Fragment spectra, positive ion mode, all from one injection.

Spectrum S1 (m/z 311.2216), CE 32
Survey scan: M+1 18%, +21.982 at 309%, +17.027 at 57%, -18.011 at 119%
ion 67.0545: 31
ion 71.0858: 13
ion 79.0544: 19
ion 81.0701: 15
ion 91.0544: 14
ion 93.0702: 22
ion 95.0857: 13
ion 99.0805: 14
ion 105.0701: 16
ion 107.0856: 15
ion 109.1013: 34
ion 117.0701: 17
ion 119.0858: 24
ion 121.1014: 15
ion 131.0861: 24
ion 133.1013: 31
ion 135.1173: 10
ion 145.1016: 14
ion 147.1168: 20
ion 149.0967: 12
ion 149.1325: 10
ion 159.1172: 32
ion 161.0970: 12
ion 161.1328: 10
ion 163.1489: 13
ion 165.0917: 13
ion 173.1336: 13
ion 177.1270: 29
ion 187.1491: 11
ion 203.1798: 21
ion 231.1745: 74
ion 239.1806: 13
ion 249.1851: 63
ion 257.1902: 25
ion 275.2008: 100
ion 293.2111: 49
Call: The ion is C18H31O4+. Observed at 11.3 min.
Peaks:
293.2111 C18H29O3+ (H2O lost)
275.2008 C18H27O2+ (2 H2O lost)
257.1902 C18H25O+ (3 H2O lost)
249.1851 C16H25O2+ (C2H6O2 lost)
239.1806 C18H23+ (H8O4 lost)
231.1745 C16H23O+ (C2H8O3 lost)
203.1798 C15H23+
177.1270 C12H17O+
165.0917 C10H13O2+
163.1489 C12H19+
161.1328 C12H17+
161.0970 C11H13O+
159.1172 C12H15+
149.1325 C11H17+
149.0967 C10H13O+
147.1168 C11H15+
145.1016 C11H13+
135.1173 C10H15+
133.1013 C10H13+
131.0861 C10H11+
121.1014 C9H13+
119.0858 C9H11+
117.0701 C9H9+
109.1013 C8H13+
107.0856 C8H11+
105.0701 C8H9+
99.0805 C6H11O+
95.0857 C7H11+
93.0702 C7H9+
91.0544 C7H7+
81.0701 C6H9+
79.0544 C6H7+
71.0858 C5H11+
67.0545 C5H7+

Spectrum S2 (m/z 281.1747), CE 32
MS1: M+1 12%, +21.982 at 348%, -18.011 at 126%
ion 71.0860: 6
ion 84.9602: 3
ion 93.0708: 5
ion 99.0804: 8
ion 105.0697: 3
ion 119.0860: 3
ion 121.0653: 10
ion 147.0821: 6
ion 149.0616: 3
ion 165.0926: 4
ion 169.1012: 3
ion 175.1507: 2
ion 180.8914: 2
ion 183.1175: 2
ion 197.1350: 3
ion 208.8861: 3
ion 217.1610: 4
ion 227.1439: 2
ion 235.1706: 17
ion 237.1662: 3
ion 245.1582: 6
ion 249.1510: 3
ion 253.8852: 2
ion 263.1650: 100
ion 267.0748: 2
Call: Ion C16H25O4+, likely [M+H]+ of C16H24O4; structure open. Observed at 11.2 min.
Peaks:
263.1650 C16H23O3+ (H2O lost)
121.0653 C8H9O+
99.0804 C6H11O+
93.0708 C7H9+
71.0860 C5H11+

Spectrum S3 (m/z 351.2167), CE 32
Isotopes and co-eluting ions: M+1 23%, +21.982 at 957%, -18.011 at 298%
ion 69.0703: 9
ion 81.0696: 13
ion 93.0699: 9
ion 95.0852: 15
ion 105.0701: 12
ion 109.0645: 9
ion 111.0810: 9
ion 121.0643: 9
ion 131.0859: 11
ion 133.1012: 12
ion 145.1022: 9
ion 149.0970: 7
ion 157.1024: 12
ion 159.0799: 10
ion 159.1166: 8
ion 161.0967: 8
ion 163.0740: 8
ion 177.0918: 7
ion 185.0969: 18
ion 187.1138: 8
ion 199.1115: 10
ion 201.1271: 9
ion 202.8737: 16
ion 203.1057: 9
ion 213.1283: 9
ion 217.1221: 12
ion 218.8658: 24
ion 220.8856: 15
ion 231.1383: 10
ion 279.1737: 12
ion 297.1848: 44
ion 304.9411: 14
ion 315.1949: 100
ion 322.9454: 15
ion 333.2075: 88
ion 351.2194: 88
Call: No confident match or formula. Observed at 11.2 min.

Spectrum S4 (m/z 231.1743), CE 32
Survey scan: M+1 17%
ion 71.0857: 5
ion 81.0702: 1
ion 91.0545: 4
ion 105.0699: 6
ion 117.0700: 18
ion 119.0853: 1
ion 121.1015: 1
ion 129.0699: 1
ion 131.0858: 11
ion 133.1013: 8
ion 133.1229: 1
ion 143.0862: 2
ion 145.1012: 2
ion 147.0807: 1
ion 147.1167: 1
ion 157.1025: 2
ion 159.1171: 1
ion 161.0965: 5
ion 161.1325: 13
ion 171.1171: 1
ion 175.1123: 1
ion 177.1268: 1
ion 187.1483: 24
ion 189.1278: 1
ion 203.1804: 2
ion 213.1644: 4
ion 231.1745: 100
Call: The ion is C16H23O+. Observed at 11.3 min.
Peaks:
231.1745 C16H23O+ (precursor)
213.1644 C16H21+ (H2O lost)
203.1804 C15H23+ (CO lost)
187.1483 C14H19+ (C2H4O lost)
175.1123 C12H15O+ (C4H8 lost)
171.1171 C13H15+ (C3H8O lost)
161.1325 C12H17+ (C4H6O lost)
161.0965 C11H13O+ (C5H10 lost)
147.1167 C11H15+ (C5H8O lost)
145.1012 C11H13+ (C5H10O lost)
143.0862 C11H11+ (C5H12O lost)
133.1013 C10H13+ (C6H10O lost)
131.0858 C10H11+
129.0699 C10H9+
119.0853 C9H11+
117.0700 C9H9+
105.0699 C8H9+
91.0545 C7H7+
71.0857 C5H11+

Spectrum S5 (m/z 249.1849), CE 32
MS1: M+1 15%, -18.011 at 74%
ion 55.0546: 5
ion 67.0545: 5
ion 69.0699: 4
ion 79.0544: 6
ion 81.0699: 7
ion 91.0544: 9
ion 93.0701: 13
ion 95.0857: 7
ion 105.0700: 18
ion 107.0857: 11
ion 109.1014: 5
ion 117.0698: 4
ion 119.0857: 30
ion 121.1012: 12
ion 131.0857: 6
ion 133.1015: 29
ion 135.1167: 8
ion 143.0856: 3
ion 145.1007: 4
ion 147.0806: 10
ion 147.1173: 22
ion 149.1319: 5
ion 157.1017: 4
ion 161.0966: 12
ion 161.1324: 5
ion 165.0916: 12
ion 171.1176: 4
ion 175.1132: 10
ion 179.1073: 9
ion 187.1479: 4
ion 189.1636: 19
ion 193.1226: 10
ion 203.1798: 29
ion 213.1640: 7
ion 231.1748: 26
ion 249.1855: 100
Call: The ion is C16H25O2+. Possibly an in-source product of S1. Observed at 11.3 min.
Peaks:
249.1855 C16H25O2+ (precursor)
231.1748 C16H23O+ (H2O lost)
213.1640 C16H21+ (2 H2O lost)
203.1798 C15H23+ (CH2O2 lost)
193.1226 C12H17O2+ (C4H8 lost)
189.1636 C14H21+ (C2H4O2 lost)
187.1479 C14H19+ (C2H6O2 lost)
179.1073 C11H15O2+ (C5H10 lost)
171.1176 C13H15+ (C3H10O2 lost)
165.0916 C10H13O2+ (C6H12 lost)
161.1324 C12H17+ (C4H8O2 lost)
161.0966 C11H13O+ (C5H12O lost)
149.1319 C11H17+
147.1173 C11H15+
147.0806 C10H11O+
145.1007 C11H13+
135.1167 C10H15+
133.1015 C10H13+
131.0857 C10H11+
121.1012 C9H13+
119.0857 C9H11+
117.0698 C9H9+
109.1014 C8H13+
107.0857 C8H11+
105.0700 C8H9+
95.0857 C7H11+
93.0701 C7H9+
91.0544 C7H7+
81.0699 C6H9+
79.0544 C6H7+
69.0699 C5H9+
67.0545 C5H7+
55.0546 C4H7+

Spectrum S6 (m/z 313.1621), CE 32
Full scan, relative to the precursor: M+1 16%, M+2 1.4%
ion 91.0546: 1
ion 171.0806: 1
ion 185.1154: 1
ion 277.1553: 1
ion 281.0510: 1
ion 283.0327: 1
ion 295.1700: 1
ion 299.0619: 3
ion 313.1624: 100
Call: Unknown. Observed at 11.2 min.

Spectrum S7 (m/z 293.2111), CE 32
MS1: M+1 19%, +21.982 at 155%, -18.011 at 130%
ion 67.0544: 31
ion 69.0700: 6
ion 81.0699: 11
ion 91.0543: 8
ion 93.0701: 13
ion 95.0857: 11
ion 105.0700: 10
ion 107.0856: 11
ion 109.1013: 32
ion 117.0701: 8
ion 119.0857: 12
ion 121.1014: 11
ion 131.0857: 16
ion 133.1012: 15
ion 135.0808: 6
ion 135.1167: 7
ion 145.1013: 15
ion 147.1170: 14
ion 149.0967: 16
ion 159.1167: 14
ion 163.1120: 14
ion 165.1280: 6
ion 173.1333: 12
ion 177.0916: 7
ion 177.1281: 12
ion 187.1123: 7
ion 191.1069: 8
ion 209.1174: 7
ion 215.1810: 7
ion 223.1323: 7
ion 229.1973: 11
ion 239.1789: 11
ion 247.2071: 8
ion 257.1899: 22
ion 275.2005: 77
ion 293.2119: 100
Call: The ion is C18H29O3+. Possibly an in-source product of S1. Observed at 11.3 min.
Peaks:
293.2119 C18H29O3+ (precursor)
275.2005 C18H27O2+ (H2O lost)
257.1899 C18H25O+ (2 H2O lost)
239.1789 C18H23+ (3 H2O lost)
223.1323 C13H19O3+ (C5H10 lost)
209.1174 C12H17O3+ (C6H12 lost)
191.1069 C12H15O2+
177.1281 C12H17O+
177.0916 C11H13O2+
173.1333 C13H17+
165.1280 C11H17O+
163.1120 C11H15O+
159.1167 C12H15+
149.0967 C10H13O+
147.1170 C11H15+
145.1013 C11H13+
135.1167 C10H15+
135.0808 C9H11O+
133.1012 C10H13+
131.0857 C10H11+
121.1014 C9H13+
119.0857 C9H11+
117.0701 C9H9+
109.1013 C8H13+
107.0856 C8H11+
105.0700 C8H9+
95.0857 C7H11+
93.0701 C7H9+
91.0543 C7H7+
81.0699 C6H9+
69.0700 C5H9+
67.0544 C5H7+

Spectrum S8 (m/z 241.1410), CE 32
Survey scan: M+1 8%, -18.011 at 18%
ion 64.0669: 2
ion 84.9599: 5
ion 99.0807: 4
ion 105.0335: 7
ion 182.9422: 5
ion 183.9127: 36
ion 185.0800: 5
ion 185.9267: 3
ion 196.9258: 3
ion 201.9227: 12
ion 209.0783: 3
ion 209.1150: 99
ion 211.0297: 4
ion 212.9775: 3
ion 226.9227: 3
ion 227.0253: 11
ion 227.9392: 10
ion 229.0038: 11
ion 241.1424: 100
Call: No annotation. Observed at 11.2 min.

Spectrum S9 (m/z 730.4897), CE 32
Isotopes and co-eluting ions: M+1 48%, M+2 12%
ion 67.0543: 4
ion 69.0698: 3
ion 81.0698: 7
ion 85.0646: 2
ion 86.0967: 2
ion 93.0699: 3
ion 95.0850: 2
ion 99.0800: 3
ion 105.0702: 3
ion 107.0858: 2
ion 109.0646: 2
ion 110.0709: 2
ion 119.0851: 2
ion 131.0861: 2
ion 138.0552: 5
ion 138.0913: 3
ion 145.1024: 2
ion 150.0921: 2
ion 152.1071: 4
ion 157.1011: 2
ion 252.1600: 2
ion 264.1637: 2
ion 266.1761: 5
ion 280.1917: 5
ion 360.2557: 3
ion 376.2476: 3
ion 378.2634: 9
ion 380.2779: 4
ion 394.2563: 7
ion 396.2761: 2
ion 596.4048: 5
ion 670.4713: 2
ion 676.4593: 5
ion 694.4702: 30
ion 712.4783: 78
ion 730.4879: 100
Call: Level 4: C42H67NO9 | [M+H]+. Observed at 11.2 min.
Peaks:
730.4879 C42H68NO9+ (precursor)
712.4783 C42H66NO8+ (H2O lost)
694.4702 C42H64NO7+ (2 H2O lost)
676.4593 C42H62NO6+ (3 H2O lost)
378.2634 C22H36NO4+
376.2476 C22H34NO4+
280.1917 C16H26NO3+
266.1761 C15H24NO3+
152.1071 C9H14NO+
138.0913 C8H12NO+
138.0552 C7H8NO2+
93.0699 C7H9+
81.0698 C6H9+
67.0543 C5H7+

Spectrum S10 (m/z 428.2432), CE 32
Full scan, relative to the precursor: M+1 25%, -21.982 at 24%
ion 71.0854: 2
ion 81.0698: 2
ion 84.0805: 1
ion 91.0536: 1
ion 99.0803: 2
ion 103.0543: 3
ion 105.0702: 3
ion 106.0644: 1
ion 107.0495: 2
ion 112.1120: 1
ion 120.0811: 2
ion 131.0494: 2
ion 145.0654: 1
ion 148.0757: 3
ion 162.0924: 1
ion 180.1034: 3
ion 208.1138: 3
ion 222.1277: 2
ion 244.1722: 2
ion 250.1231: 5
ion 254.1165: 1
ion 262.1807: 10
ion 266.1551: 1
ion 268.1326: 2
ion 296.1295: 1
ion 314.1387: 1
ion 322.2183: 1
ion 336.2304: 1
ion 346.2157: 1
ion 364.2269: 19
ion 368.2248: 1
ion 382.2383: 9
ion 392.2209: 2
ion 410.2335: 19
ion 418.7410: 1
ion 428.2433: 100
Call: The ion is C25H34NO5+. Observed at 11.3 min.
Peaks:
428.2433 C25H34NO5+ (precursor)
410.2335 C25H32NO4+ (H2O lost)
392.2209 C25H30NO3+ (2 H2O lost)
382.2383 C24H32NO3+ (CH2O2 lost)
364.2269 C24H30NO2+ (CH2O2 + H2O lost)
346.2157 C24H28NO+ (CH6O4 lost)
314.1387 C18H20NO4+
296.1295 C18H18NO3+
268.1326 C17H18NO2+
266.1551 C18H20NO+
262.1807 C16H24NO2+
250.1231 C17H16NO+
222.1277 C16H16N+
162.0924 C10H12NO+
148.0757 C9H10NO+
145.0654 C10H9O+
131.0494 C9H7O+
120.0811 C8H10N+
112.1120 C7H14N+
107.0495 C7H7O+
106.0644 C7H8N+
105.0702 C8H9+
103.0543 C8H7+
99.0803 C6H11O+
91.0536 C7H7+
84.0805 C5H10N+
81.0698 C6H9+
71.0854 C5H11+

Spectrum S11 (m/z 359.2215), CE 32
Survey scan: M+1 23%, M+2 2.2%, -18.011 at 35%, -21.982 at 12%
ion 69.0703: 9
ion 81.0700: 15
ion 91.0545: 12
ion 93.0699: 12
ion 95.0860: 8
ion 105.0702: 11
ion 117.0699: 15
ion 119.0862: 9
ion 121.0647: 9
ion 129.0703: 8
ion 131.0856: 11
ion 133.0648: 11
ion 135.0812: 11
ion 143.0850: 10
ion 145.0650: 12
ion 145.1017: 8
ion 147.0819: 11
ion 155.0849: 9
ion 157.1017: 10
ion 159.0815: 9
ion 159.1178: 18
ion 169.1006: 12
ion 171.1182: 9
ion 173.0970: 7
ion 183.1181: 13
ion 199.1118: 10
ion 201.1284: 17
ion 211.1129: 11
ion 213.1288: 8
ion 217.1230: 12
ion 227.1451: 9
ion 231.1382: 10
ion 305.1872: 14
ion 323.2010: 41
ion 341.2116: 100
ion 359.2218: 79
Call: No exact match. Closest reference: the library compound, CCCCC=CC=CC1=C(C=CCCCCC(=O)O)CCC1=O ([M+H]+ 317.2111), shifted by +42.0106 (+C2H2O). (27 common, 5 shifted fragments) Ion C22H31O4+, neutral C22H30O4. The formula is firmer than the structure. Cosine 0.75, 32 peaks. Observed at 11.3 min.
Peaks:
359.2218 C22H31O4+ (precursor)
341.2116 C22H29O3+ (H2O lost)
323.2010 C22H27O2+ (2 H2O lost)
231.1382 C15H19O2+
217.1230 C14H17O2+
211.1129 C15H15O+
201.1284 C14H17O+
199.1118 C14H15O+
173.0970 C12H13O+
169.1006 C13H13+
159.0815 C11H11O+
157.1017 C12H13+
155.0849 C12H11+
145.1017 C11H13+
145.0650 C10H9O+
143.0850 C11H11+
135.0812 C9H11O+
133.0648 C9H9O+
131.0856 C10H11+
129.0703 C10H9+
121.0647 C8H9O+
119.0862 C9H11+
117.0699 C9H9+
105.0702 C8H9+
95.0860 C7H11+
93.0699 C7H9+
91.0545 C7H7+
81.0700 C6H9+

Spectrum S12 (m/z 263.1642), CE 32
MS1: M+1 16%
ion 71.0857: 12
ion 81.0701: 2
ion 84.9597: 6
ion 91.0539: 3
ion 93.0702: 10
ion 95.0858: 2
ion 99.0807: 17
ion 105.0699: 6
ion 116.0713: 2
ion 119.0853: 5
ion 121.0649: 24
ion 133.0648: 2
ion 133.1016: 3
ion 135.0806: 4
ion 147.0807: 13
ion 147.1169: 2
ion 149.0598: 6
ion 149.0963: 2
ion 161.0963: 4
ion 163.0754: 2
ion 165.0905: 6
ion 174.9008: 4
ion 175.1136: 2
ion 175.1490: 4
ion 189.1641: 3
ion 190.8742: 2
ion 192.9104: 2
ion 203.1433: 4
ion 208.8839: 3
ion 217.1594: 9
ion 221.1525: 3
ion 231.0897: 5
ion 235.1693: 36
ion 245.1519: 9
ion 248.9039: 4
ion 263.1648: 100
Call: The ion is C16H23O3+. Observed at 11.2 min.
Peaks:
263.1648 C16H23O3+ (precursor)
235.1693 C15H23O2+ (CO lost)
217.1594 C15H21O+ (CH2O2 lost)
203.1433 C14H19O+ (C2H4O2 lost)
189.1641 C14H21+ (C2H2O3 lost)
175.1490 C13H19+ (C3H4O3 lost)
165.0905 C10H13O2+ (C6H10O lost)
163.0754 C10H11O2+
161.0963 C11H13O+
149.0963 C10H13O+
149.0598 C9H9O2+
147.1169 C11H15+
147.0807 C10H11O+
135.0806 C9H11O+
133.1016 C10H13+
133.0648 C9H9O+
121.0649 C8H9O+
119.0853 C9H11+
105.0699 C8H9+
99.0807 C6H11O+
95.0858 C7H11+
93.0702 C7H9+
91.0539 C7H7+
81.0701 C6H9+
71.0857 C5H11+

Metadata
Source: Homo sapiens
MS platform: Thermo Q Exactive HF-X Orbitrap
Birth outcome: Not-live birth
Clinical group: low semen quality
Material: seminal plasma
Run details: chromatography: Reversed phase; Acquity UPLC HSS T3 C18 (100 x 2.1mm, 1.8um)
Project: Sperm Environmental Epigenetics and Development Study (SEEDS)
